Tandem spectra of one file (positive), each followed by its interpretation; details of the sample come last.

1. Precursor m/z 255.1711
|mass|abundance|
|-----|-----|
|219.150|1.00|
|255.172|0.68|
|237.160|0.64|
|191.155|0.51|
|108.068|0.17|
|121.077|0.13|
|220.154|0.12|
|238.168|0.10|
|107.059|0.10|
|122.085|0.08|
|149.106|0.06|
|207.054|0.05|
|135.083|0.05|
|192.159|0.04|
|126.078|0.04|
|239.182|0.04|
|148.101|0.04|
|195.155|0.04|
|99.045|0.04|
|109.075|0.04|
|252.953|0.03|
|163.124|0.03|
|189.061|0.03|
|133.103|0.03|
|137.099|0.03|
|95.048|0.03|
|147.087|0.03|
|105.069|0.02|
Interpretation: The ion is C13H23N2O3+. RT 143 s.
Structure candidates for C13H22N2O3 [M+H]+, most likely first: O=C(O)CCCCCCCCC(O)c1cnc[nH]1 (in silico), p=0.11; not listed, p=0.89
Peaks: 107.059 C6H7N2+; 121.077 C7H9N2+; 149.106 C9H13N2+; 191.155 C12H19N2+ (loss of CH2O2 + H2O); 219.150 C13H19N2O+ (loss of 2 H2O); 237.160 C13H21N2O2+ (loss of H2O); 255.172 C13H23N2O3+ (precursor)

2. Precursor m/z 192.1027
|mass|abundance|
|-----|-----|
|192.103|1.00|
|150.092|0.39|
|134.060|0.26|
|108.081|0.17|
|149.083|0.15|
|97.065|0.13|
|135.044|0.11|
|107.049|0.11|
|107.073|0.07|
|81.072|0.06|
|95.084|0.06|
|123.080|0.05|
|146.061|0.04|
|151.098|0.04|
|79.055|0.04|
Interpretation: The ion is C11H14NO2+. RT 147 s.
Peaks: 79.055 C6H7+; 81.072 C6H9+; 95.084 C7H11+ (loss of C4H3NO2); 97.065 C6H9O+ (loss of C5H5NO); 107.049 C7H7O+ (loss of C4H7NO); 108.081 C7H10N+ (loss of C4H4O2); 123.080 C8H11O+ (loss of C3H3NO); 134.060 C8H8NO+ (loss of C3H6O); 135.044 C8H7O2+ (loss of C3H7N); 146.061 C9H8NO+ (loss of C2H6O); 150.092 C9H12NO+ (loss of C2H2O); 192.103 C11H14NO2+ (precursor)

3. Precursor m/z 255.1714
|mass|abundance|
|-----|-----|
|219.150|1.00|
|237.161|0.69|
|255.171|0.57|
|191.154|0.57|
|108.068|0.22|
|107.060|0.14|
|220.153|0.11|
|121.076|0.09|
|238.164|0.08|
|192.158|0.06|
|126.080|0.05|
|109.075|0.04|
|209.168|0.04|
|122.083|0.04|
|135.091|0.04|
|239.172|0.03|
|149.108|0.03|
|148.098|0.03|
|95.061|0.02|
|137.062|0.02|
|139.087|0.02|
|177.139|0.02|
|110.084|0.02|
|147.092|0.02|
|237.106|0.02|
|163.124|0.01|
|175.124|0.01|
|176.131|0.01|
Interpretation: The ion is C13H23N2O3+. RT 150 s.
Structure candidates for C13H22N2O3 [M+H]+, most likely first: O=C(O)CCCCCCCCC(O)c1cnc[nH]1 (in silico), p=0.11; not listed, p=0.89
Peaks: 107.060 C6H7N2+; 109.075 C6H9N2+; 121.076 C7H9N2+; 191.154 C12H19N2+ (loss of CH2O2 + H2O); 219.150 C13H19N2O+ (loss of 2 H2O); 237.161 C13H21N2O2+ (loss of H2O); 255.171 C13H23N2O3+ (precursor)

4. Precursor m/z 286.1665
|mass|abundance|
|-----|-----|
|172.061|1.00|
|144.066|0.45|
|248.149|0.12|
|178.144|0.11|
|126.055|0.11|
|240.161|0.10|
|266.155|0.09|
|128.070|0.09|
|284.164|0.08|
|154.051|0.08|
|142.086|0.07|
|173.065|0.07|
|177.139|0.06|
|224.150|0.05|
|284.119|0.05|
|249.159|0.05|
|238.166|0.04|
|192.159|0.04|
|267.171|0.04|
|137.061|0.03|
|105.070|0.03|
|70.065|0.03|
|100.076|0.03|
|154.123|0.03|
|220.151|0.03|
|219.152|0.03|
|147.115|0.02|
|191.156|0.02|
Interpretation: Likely formula C14H23NO5 ([M+H]+, ion C14H24NO5+). RT 165 s.
Peaks: 126.055 C6H8NO2+; 128.070 C6H10NO2+; 142.086 C7H12NO2+; 144.066 C6H10NO3+; 154.051 C7H8NO3+; 172.061 C7H10NO4+; 178.144 C8H20NO3+; 240.161 C13H22NO3+ (loss of CH2O2); 248.149 C11H22NO5+ (loss of C3H2)

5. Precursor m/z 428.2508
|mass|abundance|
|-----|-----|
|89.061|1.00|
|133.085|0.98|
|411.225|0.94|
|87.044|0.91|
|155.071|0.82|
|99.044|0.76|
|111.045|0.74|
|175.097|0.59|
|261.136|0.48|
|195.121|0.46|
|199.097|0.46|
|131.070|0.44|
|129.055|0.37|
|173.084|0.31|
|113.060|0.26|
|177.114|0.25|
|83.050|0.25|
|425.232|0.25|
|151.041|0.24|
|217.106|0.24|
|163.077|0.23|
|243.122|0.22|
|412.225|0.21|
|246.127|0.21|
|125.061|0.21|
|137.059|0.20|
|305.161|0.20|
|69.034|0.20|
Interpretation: The ion is C18H38NO10+. RT 166 s.
Peaks: 69.034 C4H5O+; 83.050 C5H7O+; 87.044 C4H7O2+; 89.061 C4H9O2+; 99.044 C5H7O2+; 111.045 C6H7O2+; 113.060 C6H9O2+; 125.061 C7H9O2+; 129.055 C6H9O3+; 131.070 C6H11O3+; 133.085 C6H13O3+; 137.059 C8H9O2+; 151.041 C8H7O3+; 155.071 C8H11O3+; 163.077 C10H11O2+; 175.097 C8H15O4+; 177.114 C8H17O4+; 195.121 C8H19O5+; 199.097 C10H15O4+; 217.106 C10H17O5+; 411.225 C18H35O10+ (loss of NH3)

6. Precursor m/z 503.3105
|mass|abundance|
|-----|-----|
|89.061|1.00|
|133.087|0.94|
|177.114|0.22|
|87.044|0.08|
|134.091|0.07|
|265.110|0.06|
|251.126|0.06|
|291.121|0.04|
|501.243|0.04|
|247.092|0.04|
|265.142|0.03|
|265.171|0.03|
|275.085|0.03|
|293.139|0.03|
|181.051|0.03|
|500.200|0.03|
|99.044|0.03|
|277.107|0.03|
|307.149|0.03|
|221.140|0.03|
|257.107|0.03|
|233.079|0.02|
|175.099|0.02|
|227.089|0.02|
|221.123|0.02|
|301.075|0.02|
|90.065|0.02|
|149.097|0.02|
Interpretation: undecaethylene glycol, OCCOCCOCCOCCOCCOCCOCCOCCOCCOCCOCCO; C22H46O12, [M+H]+. No standard was run. RT 194 s.
Structure candidates for C22H46O12 [M+H]+, most likely first: undecaethylene glycol, OCCOCCOCCOCCOCCOCCOCCOCCOCCOCCOCCO, p=0.92; not listed, p=0.08
Peaks: 87.044 C4H7O2+; 89.061 C4H9O2+ from *CCOCCO; 133.087 C6H13O3+ from *CCOCCOCCO; 177.114 C8H17O4+ from *CCOCCOCCOCCO; 251.126 C14H19O4+; 265.110 C14H17O5+

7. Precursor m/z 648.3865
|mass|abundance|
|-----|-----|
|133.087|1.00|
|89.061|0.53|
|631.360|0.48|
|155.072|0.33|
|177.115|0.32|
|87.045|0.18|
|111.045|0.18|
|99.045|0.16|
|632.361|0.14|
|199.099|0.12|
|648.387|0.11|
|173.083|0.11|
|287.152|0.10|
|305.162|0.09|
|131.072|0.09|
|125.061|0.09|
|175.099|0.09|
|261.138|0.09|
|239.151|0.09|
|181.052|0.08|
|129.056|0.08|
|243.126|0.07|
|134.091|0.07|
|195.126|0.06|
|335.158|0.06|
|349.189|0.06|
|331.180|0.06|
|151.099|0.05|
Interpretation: The ion is C28H58NO15+. RT 202 s.
Peaks: 87.045 C4H7O2+; 89.061 C4H9O2+; 99.045 C5H7O2+; 111.045 C6H7O2+; 125.061 C7H9O2+; 129.056 C6H9O3+; 131.072 C6H11O3+; 133.087 C6H13O3+; 155.072 C8H11O3+; 175.099 C8H15O4+; 181.052 C9H9O4+; 199.099 C10H15O4+; 239.151 C10H23O6+; 305.162 C14H25O7+; 631.360 C28H55O15+ (loss of NH3); 648.387 C28H58NO15+ (precursor)

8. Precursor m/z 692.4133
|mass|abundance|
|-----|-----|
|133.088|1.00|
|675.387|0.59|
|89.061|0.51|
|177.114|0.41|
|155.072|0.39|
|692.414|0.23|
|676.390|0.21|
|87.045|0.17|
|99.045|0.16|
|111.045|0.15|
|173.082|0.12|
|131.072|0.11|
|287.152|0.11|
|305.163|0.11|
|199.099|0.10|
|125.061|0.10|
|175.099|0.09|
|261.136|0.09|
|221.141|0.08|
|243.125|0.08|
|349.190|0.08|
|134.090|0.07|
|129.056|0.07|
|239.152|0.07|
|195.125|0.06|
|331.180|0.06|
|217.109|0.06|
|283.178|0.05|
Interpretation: The ion is C30H62NO16+. RT 205 s.
Peaks: 87.045 C4H7O2+; 89.061 C4H9O2+; 99.045 C5H7O2+; 111.045 C6H7O2+; 125.061 C7H9O2+; 129.056 C6H9O3+; 131.072 C6H11O3+; 133.088 C6H13O3+; 155.072 C8H11O3+; 173.082 C8H13O4+; 175.099 C8H15O4+; 195.125 C8H19O5+; 675.387 C30H59O16+ (loss of NH3); 692.414 C30H62NO16+ (precursor)

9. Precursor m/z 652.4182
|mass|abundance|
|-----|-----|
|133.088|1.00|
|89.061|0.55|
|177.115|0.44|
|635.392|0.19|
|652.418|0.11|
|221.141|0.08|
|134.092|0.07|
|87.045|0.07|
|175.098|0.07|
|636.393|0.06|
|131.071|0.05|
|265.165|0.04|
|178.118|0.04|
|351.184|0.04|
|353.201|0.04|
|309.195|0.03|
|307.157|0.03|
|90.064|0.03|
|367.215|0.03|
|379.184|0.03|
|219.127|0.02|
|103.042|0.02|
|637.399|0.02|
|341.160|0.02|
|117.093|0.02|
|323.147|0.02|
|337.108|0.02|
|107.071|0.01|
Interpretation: The ion is C28H62NO15+. RT 208 s.
Peaks: 87.045 C4H7O2+; 89.061 C4H9O2+; 131.071 C6H11O3+; 133.088 C6H13O3+; 175.098 C8H15O4+; 265.165 C12H25O6+; 635.392 C28H59O15+ (loss of NH3); 652.418 C28H62NO15+ (precursor)

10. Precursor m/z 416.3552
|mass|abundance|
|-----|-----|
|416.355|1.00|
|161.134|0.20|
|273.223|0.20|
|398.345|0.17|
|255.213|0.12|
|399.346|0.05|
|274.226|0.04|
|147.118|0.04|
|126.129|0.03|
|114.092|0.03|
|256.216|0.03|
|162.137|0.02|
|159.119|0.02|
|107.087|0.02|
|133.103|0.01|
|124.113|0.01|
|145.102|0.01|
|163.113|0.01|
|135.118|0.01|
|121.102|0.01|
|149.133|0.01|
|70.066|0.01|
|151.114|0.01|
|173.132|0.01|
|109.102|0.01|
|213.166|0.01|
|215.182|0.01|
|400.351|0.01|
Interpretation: Tomatidine, CC1CCC2(NC1)OC1CC3C4CCC5CC(O)CCC5(C)C4CCC3(C)C1C2C; C27H45NO2, [M+H]+. No standard was run. Class: Steroids and steroid derivatives. RT 297 s.
Structure candidates for C27H45NO2 [M+H]+, most likely first: Tomatidine, CC1CCC2(NC1)OC1CC3C4CCC5CC(O)CCC5(C)C4CCC3(C)C1C2C, p=0.90; not listed, p=0.10
Peaks: 70.066 C4H8N+; 107.087 C8H11+; 109.102 C8H13+; 114.092 C6H12NO+; 121.102 C9H13+; 124.113 C8H14N+; 126.129 C8H16N+; 133.103 C10H13+; 135.118 C10H15+; 145.102 C11H13+; 147.118 C11H15+; 149.133 C11H17+; 151.114 C10H15O+; 159.119 C12H15+; 161.134 C12H17+; 163.113 C11H15O+; 173.132 C13H17+; 255.213 C19H27+; 273.223 C19H29O+; 398.345 C27H44NO+ (loss of H2O); 416.355 C27H46NO2+ (precursor)

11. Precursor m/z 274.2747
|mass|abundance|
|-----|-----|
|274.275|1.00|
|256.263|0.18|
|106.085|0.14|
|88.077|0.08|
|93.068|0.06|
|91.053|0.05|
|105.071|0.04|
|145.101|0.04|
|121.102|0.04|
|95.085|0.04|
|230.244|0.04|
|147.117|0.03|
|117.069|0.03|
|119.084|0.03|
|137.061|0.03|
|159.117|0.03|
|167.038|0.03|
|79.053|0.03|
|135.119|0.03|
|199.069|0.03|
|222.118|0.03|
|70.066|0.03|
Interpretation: The ion is C16H36NO2+. Class: Fatty Acyls. RT 314 s.
Peaks: 79.053 C6H7+; 95.085 C7H11+; 121.102 C9H13+; 135.119 C10H15+; 256.263 C16H34NO+ (loss of H2O); 274.275 C16H36NO2+ (precursor)

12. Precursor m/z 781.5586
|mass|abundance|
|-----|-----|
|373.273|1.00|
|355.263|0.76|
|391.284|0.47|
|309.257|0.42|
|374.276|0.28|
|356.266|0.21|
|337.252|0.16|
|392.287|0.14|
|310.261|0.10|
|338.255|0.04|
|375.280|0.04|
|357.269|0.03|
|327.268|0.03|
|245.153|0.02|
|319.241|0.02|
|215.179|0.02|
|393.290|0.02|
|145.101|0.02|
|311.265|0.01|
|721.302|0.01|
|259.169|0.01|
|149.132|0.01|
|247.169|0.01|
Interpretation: The ion is C48H77O8+. RT 336 s.
Peaks: 309.257 C23H33+; 337.252 C24H33O+; 355.263 C24H35O2+; 373.273 C24H37O3+; 391.284 C24H39O4+

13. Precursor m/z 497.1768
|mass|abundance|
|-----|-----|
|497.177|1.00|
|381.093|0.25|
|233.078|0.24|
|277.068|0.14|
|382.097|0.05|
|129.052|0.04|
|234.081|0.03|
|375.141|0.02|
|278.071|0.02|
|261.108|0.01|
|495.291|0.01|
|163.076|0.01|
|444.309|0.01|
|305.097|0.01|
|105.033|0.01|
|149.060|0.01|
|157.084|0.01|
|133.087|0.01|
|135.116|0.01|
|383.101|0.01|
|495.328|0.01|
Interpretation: Likely formula C25H30O9 ([M+Na]+, ion C25H30NaO9+). RT 338 s.
Peaks: 129.052 C4H10NaO3+; 233.078 C11H14NaO4+; 261.108 C13H18NaO4+; 381.093 C19H18NaO7+; 497.177 C25H30NaO9+ (precursor)

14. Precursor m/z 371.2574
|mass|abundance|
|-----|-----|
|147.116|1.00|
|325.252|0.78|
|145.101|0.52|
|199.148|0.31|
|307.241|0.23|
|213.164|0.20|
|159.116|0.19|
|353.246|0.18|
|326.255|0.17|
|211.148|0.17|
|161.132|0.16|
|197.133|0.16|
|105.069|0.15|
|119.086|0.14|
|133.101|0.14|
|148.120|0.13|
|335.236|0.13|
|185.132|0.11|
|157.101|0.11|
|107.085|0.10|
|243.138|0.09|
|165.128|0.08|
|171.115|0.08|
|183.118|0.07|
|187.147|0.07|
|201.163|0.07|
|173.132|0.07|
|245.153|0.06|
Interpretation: The ion is C24H35O3+. Class: Steroids and steroid derivatives. RT 340 s.
Structure candidates for C24H34O3 [M+H]+, most likely first: CC(CCC(=O)O)C1CCC2C3C=CC4C=CCCC4(C)C3CC(=O)C12C (in silico), p=0.10; 3-Oxo-5beta-chola-8(14),11-dien-24-oic Acid, CC(CCC(=O)O)C1CCC2=C3CCC4CC(=O)CCC4(C)C3C=CC21C, p=0.04; not listed, p=0.86
Peaks: 105.069 C8H9+; 107.085 C8H11+; 119.086 C9H11+; 133.101 C10H13+; 145.101 C11H13+; 147.116 C11H15+; 157.101 C12H13+; 159.116 C12H15+; 161.132 C12H17+; 165.128 C11H17O+; 171.115 C13H15+; 173.132 C13H17+; 183.118 C14H15+; 185.132 C14H17+; 187.147 C14H19+; 197.133 C15H17+; 199.148 C15H19+; 201.163 C15H21+; 211.148 C16H19+; 213.164 C16H21+; 243.138 C16H19O2+; 245.153 C16H21O2+; 307.241 C23H31+ (loss of CH2O2 + H2O); 325.252 C23H33O+ (loss of CH2O2); 335.236 C24H31O+ (loss of 2 H2O); 353.246 C24H33O2+ (loss of H2O)

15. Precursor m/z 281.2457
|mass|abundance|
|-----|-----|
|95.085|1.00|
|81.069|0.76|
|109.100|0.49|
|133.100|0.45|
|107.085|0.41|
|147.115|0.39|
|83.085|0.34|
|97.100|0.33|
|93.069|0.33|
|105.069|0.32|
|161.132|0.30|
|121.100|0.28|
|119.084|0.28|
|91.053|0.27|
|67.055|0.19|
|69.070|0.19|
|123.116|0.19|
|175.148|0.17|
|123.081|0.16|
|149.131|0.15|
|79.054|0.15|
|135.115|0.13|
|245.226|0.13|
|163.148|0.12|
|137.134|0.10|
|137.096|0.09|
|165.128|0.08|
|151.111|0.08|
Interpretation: The ion is C18H33O2+. RT 362 s.
Peaks: 67.055 C5H7+; 69.070 C5H9+; 79.054 C6H7+; 81.069 C6H9+; 83.085 C6H11+; 91.053 C7H7+; 93.069 C7H9+; 95.085 C7H11+; 97.100 C7H13+; 105.069 C8H9+; 107.085 C8H11+; 109.100 C8H13+; 119.084 C9H11+; 121.100 C9H13+; 123.081 C8H11O+; 123.116 C9H15+; 133.100 C10H13+; 135.115 C10H15+; 137.096 C9H13O+; 137.134 C10H17+; 151.111 C10H15O+; 163.148 C12H19+; 165.128 C11H17O+; 245.226 C18H29+ (loss of 2 H2O)

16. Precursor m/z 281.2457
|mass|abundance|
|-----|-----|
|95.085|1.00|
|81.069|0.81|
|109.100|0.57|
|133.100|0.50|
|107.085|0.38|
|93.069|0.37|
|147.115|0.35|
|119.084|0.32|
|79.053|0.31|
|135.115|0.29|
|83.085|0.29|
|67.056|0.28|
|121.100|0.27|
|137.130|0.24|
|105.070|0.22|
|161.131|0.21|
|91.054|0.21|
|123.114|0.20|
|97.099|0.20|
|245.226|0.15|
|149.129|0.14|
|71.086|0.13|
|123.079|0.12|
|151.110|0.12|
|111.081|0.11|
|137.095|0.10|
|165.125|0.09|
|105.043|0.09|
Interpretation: The ion is C18H33O2+. RT 368 s.
Peaks: 67.056 C5H7+; 71.086 C5H11+; 79.053 C6H7+; 81.069 C6H9+; 83.085 C6H11+; 91.054 C7H7+; 93.069 C7H9+; 95.085 C7H11+; 105.070 C8H9+; 107.085 C8H11+; 109.100 C8H13+; 111.081 C7H11O+; 119.084 C9H11+; 121.100 C9H13+; 133.100 C10H13+; 137.095 C9H13O+; 147.115 C11H15+; 151.110 C10H15O+; 245.226 C18H29+ (loss of 2 H2O)

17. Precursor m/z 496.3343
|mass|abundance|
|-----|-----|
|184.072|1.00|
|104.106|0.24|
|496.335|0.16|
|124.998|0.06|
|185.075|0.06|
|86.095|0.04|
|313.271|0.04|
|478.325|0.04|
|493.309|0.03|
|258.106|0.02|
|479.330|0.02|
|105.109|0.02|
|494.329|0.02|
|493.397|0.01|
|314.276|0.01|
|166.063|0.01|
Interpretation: The ion is C24H51NO7P+. Class: Glycerophospholipids. RT 387 s.
Peaks: 86.095 C5H12N+; 104.106 C5H14NO+; 124.998 C2H6O4P+; 184.072 C5H15NO4P+; 313.271 C19H37O3+; 478.325 C24H49NO6P+ (loss of H2O)

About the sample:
Organism or sample type: Homo sapiens
Mass spectrometer: impact
Preparation in this study: C18 reversed-phase UHPLC on a Bruker Maxis Impact, positive polarity LC-MS/MS. Solvent blanks, standard mixes and swab blanks run alongside samples.
Sample: material: Stool; method: C18 RP-UHPLC, positive mode, Bruker Maxis Impact
Study: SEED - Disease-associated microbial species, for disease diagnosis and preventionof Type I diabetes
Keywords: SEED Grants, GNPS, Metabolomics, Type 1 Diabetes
